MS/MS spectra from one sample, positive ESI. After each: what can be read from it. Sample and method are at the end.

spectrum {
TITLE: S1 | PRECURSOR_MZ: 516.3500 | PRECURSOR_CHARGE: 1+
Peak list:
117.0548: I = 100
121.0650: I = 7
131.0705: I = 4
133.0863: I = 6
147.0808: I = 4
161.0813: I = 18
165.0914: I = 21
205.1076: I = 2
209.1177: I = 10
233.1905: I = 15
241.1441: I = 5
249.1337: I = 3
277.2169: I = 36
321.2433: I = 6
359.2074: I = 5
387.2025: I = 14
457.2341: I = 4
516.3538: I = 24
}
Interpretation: Ion C27H50NO8+, likely [M+NH4]+ of C27H46O8; structure open. Likely class: Benzene and substituted derivatives. tR 6.4 min.
Peak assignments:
- 117.0548 = C5H9O3+
- 121.0650 = C8H9O+
- 131.0705 = C6H11O3+
- 147.0808 = C10H11O+
- 161.0813 = C7H13O4+
- 165.0914 = C10H13O2+
- 209.1177 = C12H17O3+
- 233.1905 = C16H25O+
- 241.1441 = C13H21O4+
- 277.2169 = C18H29O2+
- 321.2433 = C20H33O3+ (loss of C7H17NO5)
- 359.2074 = C18H31O7+ (loss of C9H19NO)
- 387.2025 = C19H31O8+ (loss of C8H19N)
- 516.3538 = C27H50NO8+ precursor
Candidates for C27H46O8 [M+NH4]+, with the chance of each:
- 23% COC(=O)COCCOCCOCCOCCOCCOc1ccc(C(C)(C)CC(C)(C)C)cc1 (in silico)
- 77% something else

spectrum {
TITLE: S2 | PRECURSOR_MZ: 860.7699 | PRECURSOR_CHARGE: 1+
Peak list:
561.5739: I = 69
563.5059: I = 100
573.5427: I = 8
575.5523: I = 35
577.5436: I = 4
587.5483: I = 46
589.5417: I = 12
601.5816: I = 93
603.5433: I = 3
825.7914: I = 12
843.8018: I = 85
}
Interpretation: The ion is C54H102NO6+. Likely class: Glycerolipids. tR 27.5 min.
Peak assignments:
- 563.5059 = C36H67O4+
- 573.5427 = C35H73O5+
- 589.5417 = C35H73O6+
- 601.5816 = C40H75NO2+•

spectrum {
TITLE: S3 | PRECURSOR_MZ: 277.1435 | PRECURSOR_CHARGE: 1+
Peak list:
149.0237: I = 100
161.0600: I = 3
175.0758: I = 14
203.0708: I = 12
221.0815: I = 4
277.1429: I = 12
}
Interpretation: Ion C16H21O4+, likely [M+H]+ of C16H20O4; structure open. tR 3.9 min.
Peak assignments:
- 149.0237 = C8H5O3+ (loss of C8H16O)
- 175.0758 = C11H11O2+ (loss of C5H10O2)
- 203.0708 = C12H11O3+ (loss of C4H10O)
- 277.1429 = C16H21O4+ precursor

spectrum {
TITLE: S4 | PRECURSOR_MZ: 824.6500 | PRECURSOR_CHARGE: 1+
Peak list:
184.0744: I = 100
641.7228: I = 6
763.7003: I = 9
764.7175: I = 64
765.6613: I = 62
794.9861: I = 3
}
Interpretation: Lipid: PC O-40:4 (C48H90NO7P, [M+H]+). Sum composition; the individual chains are not resolved. tR 22.6 min.
Peak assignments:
- 184.0744 = C5H15NO4P+

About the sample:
MS platform: LTQ Velos ETD
Study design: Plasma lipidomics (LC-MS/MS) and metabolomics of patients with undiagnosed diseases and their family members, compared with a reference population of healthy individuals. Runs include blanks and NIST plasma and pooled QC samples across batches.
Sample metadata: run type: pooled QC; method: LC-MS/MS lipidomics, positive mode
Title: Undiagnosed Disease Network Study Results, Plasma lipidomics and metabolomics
